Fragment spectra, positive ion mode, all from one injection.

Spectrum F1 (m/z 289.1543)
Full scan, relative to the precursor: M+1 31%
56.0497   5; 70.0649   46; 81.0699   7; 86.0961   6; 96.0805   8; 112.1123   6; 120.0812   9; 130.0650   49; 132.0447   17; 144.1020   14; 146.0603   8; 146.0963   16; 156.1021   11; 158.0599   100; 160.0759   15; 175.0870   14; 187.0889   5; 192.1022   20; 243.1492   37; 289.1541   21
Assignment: Ion C16H21N2O3+, likely [M+H]+ of C16H20N2O3; structure open. Class: Carboxylic acids and derivatives. (p = 0.92). Retention 125 s. Collision energy 50.
Fragment ions: 56.0497 C3H6N+; 70.0649 C4H8N+; 81.0699 C6H9+; 86.0961 C5H12N+; 96.0805 C6H10N+ loss of C10H11NO3; 112.1123 C7H14N+ loss of C9H7NO3; 120.0812 C8H10N+ loss of C8H11NO3; 130.0650 C9H8N+ loss of C7H13NO3; 132.0447 C8H6NO+ loss of C8H15NO2; 144.1020 C7H14NO2+ loss of C9H7NO; 146.0603 C9H8NO+ loss of C7H13NO2; 146.0963 C10H12N+ loss of C6H9NO3; 156.1021 C8H14NO2+ loss of C8H7NO; 158.0599 C10H8NO+ loss of C6H13NO2; 160.0759 C10H10NO+ loss of C6H11NO2; 175.0870 C10H11N2O+ loss of C6H10O2; 192.1022 C11H14NO2+ loss of C5H7NO; 243.1492 C15H19N2O+ loss of CH2O2; 289.1541 precursor

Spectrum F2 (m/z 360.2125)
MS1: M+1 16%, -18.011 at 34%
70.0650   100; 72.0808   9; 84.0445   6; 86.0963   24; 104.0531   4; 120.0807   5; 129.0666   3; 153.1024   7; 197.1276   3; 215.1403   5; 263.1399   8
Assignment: Ion C16H30N3O6+, likely [M+H]+ of C16H29N3O6; structure open. (p = 0.92). Retention 125 s. Collision energy 50.
Fragment ions: 70.0650 C4H8N+; 72.0808 C4H10N+; 84.0445 C4H6NO+; 86.0963 C5H12N+; 120.0807 C8H10N+; 153.1024 C8H13N2O+

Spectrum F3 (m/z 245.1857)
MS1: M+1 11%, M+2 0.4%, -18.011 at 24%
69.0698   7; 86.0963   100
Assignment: The ion is C12H25N2O3+. Class: Carboxylic acids and derivatives. (p = 1.00). Retention 125 s. Collision energy 50.
Fragment ions: 69.0698 C5H9+ loss of C7H16N2O3; 86.0963 C5H12N+ loss of C7H13NO3

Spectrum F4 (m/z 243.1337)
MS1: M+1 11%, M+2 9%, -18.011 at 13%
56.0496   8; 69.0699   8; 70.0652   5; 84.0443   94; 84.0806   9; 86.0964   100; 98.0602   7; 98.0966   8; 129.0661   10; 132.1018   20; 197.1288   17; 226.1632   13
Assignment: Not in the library, but it fragments like Pyroglutamylvaline (CC(C)C(NC(=O)C1CCC(=O)N1)C(=O)O) offset by +14.0157 = +CH2. Formula C11H18N2O4, [M+H]+. The formula is firmer than the structure. Retention 125 s. Collision energy 50.
Fragment ions: 56.0496 C3H6N+ loss of C8H13NO4; 69.0699 C5H9+ loss of C6H10N2O4; 70.0652 C4H8N+ loss of C7H11NO4; 84.0443 C4H6NO+ loss of C7H13NO3; 84.0806 C5H10N+ loss of C6H9NO4; 86.0964 C5H12N+ loss of C6H7NO4; 98.0602 C5H8NO+ loss of C6H11NO3; 129.0661 C5H9N2O2+ loss of C6H10O2; 132.1018 C6H14NO2+ loss of C5H5NO2; 197.1288 C10H17N2O2+ loss of CH2O2

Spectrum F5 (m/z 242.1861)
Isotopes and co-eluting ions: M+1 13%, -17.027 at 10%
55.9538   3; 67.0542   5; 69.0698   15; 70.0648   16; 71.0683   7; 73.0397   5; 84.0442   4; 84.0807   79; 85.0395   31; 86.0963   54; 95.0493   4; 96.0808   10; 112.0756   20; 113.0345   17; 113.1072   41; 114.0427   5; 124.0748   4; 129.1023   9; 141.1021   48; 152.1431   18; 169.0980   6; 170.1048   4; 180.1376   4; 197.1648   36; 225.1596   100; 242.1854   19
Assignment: The ion is C12H24N3O2+. (p = 0.98). Retention 126 s. Collision energy 50.
Fragment ions: 67.0542 C5H7+ loss of C7H17N3O2; 69.0698 C5H9+ loss of C7H15N3O2; 70.0648 C4H8N+ loss of C8H16N2O2; 73.0397 C2H5N2O+ loss of C10H19NO; 84.0807 C5H10N+ loss of C7H14N2O2; 85.0395 C3H5N2O+ loss of C9H19NO; 86.0963 C5H12N+ loss of C7H12N2O2; 96.0808 C6H10N+ loss of C6H14N2O2; 112.0756 C6H10NO+ loss of C6H14N2O; 113.0345 C4H5N2O2+ loss of C8H19N; 113.1072 C6H13N2+ loss of C6H11NO2; 124.0748 C7H10NO+ loss of C5H14N2O; 129.1023 C6H13N2O+ loss of C6H11NO; 141.1021 C7H13N2O+ loss of C5H11NO; 152.1431 C10H18N+ loss of C2H6N2O2; 197.1648 C11H21N2O+ loss of CH3NO; 225.1596 C12H21N2O2+ loss of NH3; 242.1854 precursor

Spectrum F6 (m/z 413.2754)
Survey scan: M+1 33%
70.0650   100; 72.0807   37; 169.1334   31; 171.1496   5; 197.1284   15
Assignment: Ion C20H37N4O5+, likely [M+H]+ of C20H36N4O5; structure open. Class: Polypeptides. (p = 1.00). Retention 126 s. Collision energy 50.
Fragment ions: 70.0650 C4H8N+; 72.0807 C4H10N+; 169.1334 C9H17N2O+; 171.1496 C9H19N2O+; 197.1284 C10H17N2O2+
Candidates for C20H36N4O5 [M+H]+, with the chance of each: CC(C)C(NC(=O)C(NC(=O)C(NC(=O)C1CCCN1)C(C)C)C(C)C)C(=O)O (in silico) (0.20); not listed (0.80)

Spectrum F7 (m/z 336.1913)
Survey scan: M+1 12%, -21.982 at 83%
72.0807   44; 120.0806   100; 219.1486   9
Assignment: Ion C17H26N3O4+, likely [M+H]+ of C17H25N3O4; structure open. (p = 0.99). Retention 126 s. Collision energy 50.
Fragment ions: 72.0807 C4H10N+; 120.0806 C8H10N+; 219.1486 C13H19N2O+ loss of C4H7NO3
Candidates for C17H25N3O4 [M+H]+, with the chance of each: Phe-Val-Ala, CC(NC(=O)C(NC(=O)C(N)Cc1ccccc1)C(C)C)C(=O)O (0.12); Val-Phe-Ala, CC(NC(=O)C(Cc1ccccc1)NC(=O)C(N)C(C)C)C(=O)O (0.08); not listed (0.80)

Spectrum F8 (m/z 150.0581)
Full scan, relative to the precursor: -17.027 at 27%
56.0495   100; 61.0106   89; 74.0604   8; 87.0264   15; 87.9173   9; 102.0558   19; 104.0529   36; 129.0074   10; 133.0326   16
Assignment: [M+H]+, C5H11NO2S, CSCCC(N)C(=O)O, Methionine [level 2]. (Carboxylic acids and derivatives). Retention 126 s. Collision energy 50.
Fragment ions: 56.0495 C3H6N+ loss of C2H6O2S; 61.0106 C2H5S+ loss of C3H7NO2; 74.0604 C3H8NO+ loss of C2H4OS; 87.0264 C4H7S+ loss of CH5NO2; 104.0529 C4H10NS+ loss of CH2O2

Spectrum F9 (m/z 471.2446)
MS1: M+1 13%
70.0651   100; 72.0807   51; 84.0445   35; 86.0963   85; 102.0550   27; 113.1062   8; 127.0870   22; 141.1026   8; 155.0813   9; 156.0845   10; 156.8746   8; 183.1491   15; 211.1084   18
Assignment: The ion is C21H35N4O8+. (p = 0.90). Retention 126 s. Collision energy 50.
Fragment ions: 70.0651 C4H8N+; 72.0807 C4H10N+; 84.0445 C4H6NO+; 86.0963 C5H12N+; 102.0550 C4H8NO2+; 113.1062 C6H13N2+; 127.0870 C6H11N2O+; 141.1026 C7H13N2O+; 155.0813 C7H11N2O2+; 183.1491 C10H19N2O+; 211.1084 C10H15N2O3+

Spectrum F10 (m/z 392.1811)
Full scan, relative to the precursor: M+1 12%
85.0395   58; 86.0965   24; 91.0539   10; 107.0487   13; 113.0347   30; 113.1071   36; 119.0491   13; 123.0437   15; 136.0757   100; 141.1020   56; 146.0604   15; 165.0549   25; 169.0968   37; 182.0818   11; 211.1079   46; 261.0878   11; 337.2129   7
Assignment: Ion C19H26N3O6+, likely [M+H]+ of C19H25N3O6; structure open. Class: Carboxylic acids and derivatives. (p = 0.98). Retention 126 s. Collision energy 50.
Fragment ions: 85.0395 C3H5N2O+; 86.0965 C5H12N+; 91.0539 C7H7+; 107.0487 C7H7O+; 113.0347 C4H5N2O2+; 113.1071 C6H13N2+; 119.0491 C8H7O+; 123.0437 C7H7O2+; 136.0757 C8H10NO+; 141.1020 C7H13N2O+; 146.0604 C9H8NO+; 165.0549 C9H9O3+; 169.0968 C8H13N2O2+; 182.0818 C9H12NO3+; 211.1079 C10H15N2O3+ loss of C9H11NO3
Candidates for C19H25N3O6 [M+H]+, with the chance of each: CC(C)CC1NC(=O)C(CC(=O)NC(Cc2ccc(O)cc2)C(=O)O)NC1=O (in silico) (0.20); not listed (0.80)

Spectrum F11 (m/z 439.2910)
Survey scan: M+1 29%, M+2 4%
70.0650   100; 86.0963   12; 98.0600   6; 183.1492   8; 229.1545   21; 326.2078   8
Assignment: Ion C22H39N4O5+, likely [M+H]+ of C22H38N4O5; structure open. Class: Polypeptides. (p = 0.99). Retention 126 s. Collision energy 50.
Fragment ions: 70.0650 C4H8N+; 86.0963 C5H12N+; 98.0600 C5H8NO+; 183.1492 C10H19N2O+; 229.1545 C11H21N2O3+; 326.2078 C16H28N3O4+ loss of C6H11NO
Candidates for C22H38N4O5 [M+H]+, with the chance of each: CC(C)CC(N)C(=O)N1CCCC1C(=O)N1CCCC1C(=O)NC(CC(C)C)C(=O)O (0.04); CCC(C)C(NC(=O)C1CCCN1C(=O)C1CCCN1C(=O)C(N)CC(C)C)C(=O)O (in silico) (0.04); CCC(C)C(N)C(=O)N1CCCC1C(=O)N1CCCC1C(=O)NC(C(=O)O)C(C)CC (in silico) (0.03); CCC(C)C(N)C(=O)N1CCCC1C(=O)N1CCCC1C(=O)NC(CC(C)C)C(=O)O (in silico) (0.03); not listed (0.86)

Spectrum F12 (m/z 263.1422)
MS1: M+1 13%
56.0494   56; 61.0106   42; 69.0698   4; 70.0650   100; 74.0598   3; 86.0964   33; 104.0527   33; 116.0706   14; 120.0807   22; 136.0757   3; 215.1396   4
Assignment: Ion C11H23N2O3S+, likely [M+H]+ of C11H22N2O3S; structure open. Class: Carboxylic acids and derivatives. (p = 0.99). Retention 126 s. Collision energy 50.
Fragment ions: 56.0494 C3H6N+; 61.0106 C2H5S+; 69.0698 C5H9+ loss of C6H14N2O3S; 70.0650 C4H8N+ loss of C7H15NO3S; 86.0964 C5H12N+ loss of C6H11NO3S; 104.0527 C4H10NS+ loss of C7H13NO3; 116.0706 C5H10NO2+ loss of C6H13NOS; 120.0807 C8H10N+ loss of C3H13NO3S
Candidates for C11H22N2O3S [M+H]+, with the chance of each: methionylisoleucine, CCC(C)C(NC(=O)C(N)CCSC)C(=O)O (0.42); not listed (0.58)

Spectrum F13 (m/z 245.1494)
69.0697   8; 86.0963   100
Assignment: Ion C11H21N2O4+, likely [M+H]+ of C11H20N2O4; structure open. Class: Carboxylic acids and derivatives. (p = 0.97). Retention 127 s. Collision energy 50.
Fragment ions: 69.0697 C5H9+ loss of C6H12N2O4; 86.0963 C5H12N+ loss of C6H9NO4

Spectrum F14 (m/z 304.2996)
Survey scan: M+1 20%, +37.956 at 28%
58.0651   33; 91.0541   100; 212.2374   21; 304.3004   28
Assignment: [M]+ of C21H38N: Benzododecinium, CCCCCCCCCCCC[N+](C)(C)Cc1ccccc1, or an isomer much like it. Class: Benzene and substituted derivatives. (p = 0.97). Retention 127 s. Collision energy 50.
Fragment ions: 58.0651 C3H8N+; 91.0541 C7H7+; 212.2374 C14H30N+ loss of C7H8; 304.3004 precursor
Candidates for C21H38N [M]+, with the chance of each: Benzododecinium, CCCCCCCCCCCC[N+](C)(C)Cc1ccccc1 (0.97); not listed (0.03)

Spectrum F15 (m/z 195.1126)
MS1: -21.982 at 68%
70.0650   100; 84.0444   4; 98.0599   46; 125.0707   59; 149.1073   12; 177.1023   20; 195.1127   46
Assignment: The ion is C10H15N2O2+. (p = 1.00). Retention 127 s. Collision energy 50.
Fragment ions: 70.0650 C4H8N+ loss of C6H7NO2; 84.0444 C4H6NO+ loss of C6H9NO; 98.0599 C5H8NO+ loss of C5H7NO; 125.0707 C6H9N2O+ loss of C4H6O; 149.1073 C9H13N2+ loss of CH2O2; 177.1023 C10H13N2O+ loss of H2O; 195.1127 precursor

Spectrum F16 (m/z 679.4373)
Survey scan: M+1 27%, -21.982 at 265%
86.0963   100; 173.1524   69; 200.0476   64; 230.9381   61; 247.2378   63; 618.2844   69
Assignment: Unassigned. Retention 127 s. Collision energy 50.

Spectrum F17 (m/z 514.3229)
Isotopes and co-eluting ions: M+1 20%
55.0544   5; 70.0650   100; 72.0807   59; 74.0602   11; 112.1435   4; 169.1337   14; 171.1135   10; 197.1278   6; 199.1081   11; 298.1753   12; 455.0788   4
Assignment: Ion C24H44N5O7+, likely [M+H]+ of C24H43N5O7; structure open. Class: Polypeptides. (p = 0.99). Retention 127 s. Collision energy 50.
Fragment ions: 55.0544 C4H7+; 70.0650 C4H8N+; 72.0807 C4H10N+; 74.0602 C3H8NO+; 169.1337 C9H17N2O+; 171.1135 C8H15N2O2+; 197.1278 C10H17N2O2+; 199.1081 C9H15N2O3+; 298.1753 C14H24N3O4+
Candidates for C24H43N5O7 [M+H]+, with the chance of each: CC(C)C(NC(=O)C(NC(=O)C(NC(=O)C1CCCN1C(=O)C(N)C(C)O)C(C)C)C(C)C)C(=O)O (in silico) (0.22); not listed (0.78)

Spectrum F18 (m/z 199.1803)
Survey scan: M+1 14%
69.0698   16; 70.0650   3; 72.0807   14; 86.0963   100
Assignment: The ion is C11H23N2O+. (p = 0.94). Retention 127 s. Collision energy 50.
Fragment ions: 69.0698 C5H9+ loss of C6H14N2O; 72.0807 C4H10N+ loss of C7H13NO; 86.0963 C5H12N+ loss of C6H11NO

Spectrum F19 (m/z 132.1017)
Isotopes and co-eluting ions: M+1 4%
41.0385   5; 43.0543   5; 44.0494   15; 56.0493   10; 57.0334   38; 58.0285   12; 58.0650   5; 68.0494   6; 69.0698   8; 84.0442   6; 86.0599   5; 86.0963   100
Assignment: The ion is C6H14NO2+. Class: Carboxylic acids and derivatives. (p = 1.00). Retention 127 s. Collision energy 50.
Fragment ions: 41.0385 C3H5+ loss of C3H9NO2; 43.0543 C3H7+ loss of C3H7NO2; 44.0494 C2H6N+ loss of C4H8O2; 56.0493 C3H6N+ loss of C3H8O2; 57.0334 C3H5O+ loss of C3H9NO; 58.0285 C2H4NO+ loss of C4H10O; 58.0650 C3H8N+ loss of C3H6O2; 68.0494 C4H6N+ loss of C2H8O2; 69.0698 C5H9+ loss of CH5NO2; 84.0442 C4H6NO+ loss of C2H8O; 86.0599 C4H8NO+ loss of C2H6O; 86.0963 C5H12N+ loss of CH2O2

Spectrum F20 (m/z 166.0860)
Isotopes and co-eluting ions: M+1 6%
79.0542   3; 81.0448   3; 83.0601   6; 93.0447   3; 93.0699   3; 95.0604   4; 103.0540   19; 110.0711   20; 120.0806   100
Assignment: The ion is C9H12NO2+. Class: Carboxylic acids and derivatives. Possibly formed in the source. (p = 1.00). Retention 128 s. Collision energy 50.
Fragment ions: 103.0540 C8H7+ loss of CH5NO2; 120.0806 C8H10N+ loss of CH2O2

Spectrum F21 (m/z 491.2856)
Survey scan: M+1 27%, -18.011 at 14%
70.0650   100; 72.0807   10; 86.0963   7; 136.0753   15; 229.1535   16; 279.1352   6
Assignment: Ion C25H39N4O6+, likely [M+H]+ of C25H38N4O6; structure open. Class: Polypeptides. (p = 1.00). Retention 128 s. Collision energy 50.
Fragment ions: 70.0650 C4H8N+; 72.0807 C4H10N+; 86.0963 C5H12N+; 136.0753 C8H10NO+; 229.1535 C11H21N2O3+
Candidates for C25H38N4O6 [M+H]+, with the chance of each: CC(C)CC(NC(=O)C(N)C(C)C)C(=O)N1CCCC1C(=O)NC(Cc1ccc(O)cc1)C(=O)O (in silico) (0.07); CCC(C)C(NC(=O)C(N)C(C)C)C(=O)N1CCCC1C(=O)NC(Cc1ccc(O)cc1)C(=O)O (in silico) (0.05); not listed (0.88)

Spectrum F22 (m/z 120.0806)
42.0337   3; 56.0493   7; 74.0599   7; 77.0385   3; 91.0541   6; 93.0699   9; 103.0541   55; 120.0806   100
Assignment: The ion is C8H10N+. (p = 1.00). Retention 128 s. Collision energy 50.
Fragment ions: 42.0337 C2H4N+ loss of C6H6; 56.0493 C3H6N+ loss of C5H4; 77.0385 C6H5+ loss of C2H5N; 91.0541 C7H7+ loss of CH3N; 93.0699 C7H9+ loss of HCN; 103.0541 C8H7+ loss of NH3; 120.0806 precursor

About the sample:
Species: Escherichia coli
Mass spectrometer: Thermo Orbitrap Exploris 240
Sample metadata: time: 0 h; dose: 4x MIC; material: culture supernatant; strain: clinical isolate
Data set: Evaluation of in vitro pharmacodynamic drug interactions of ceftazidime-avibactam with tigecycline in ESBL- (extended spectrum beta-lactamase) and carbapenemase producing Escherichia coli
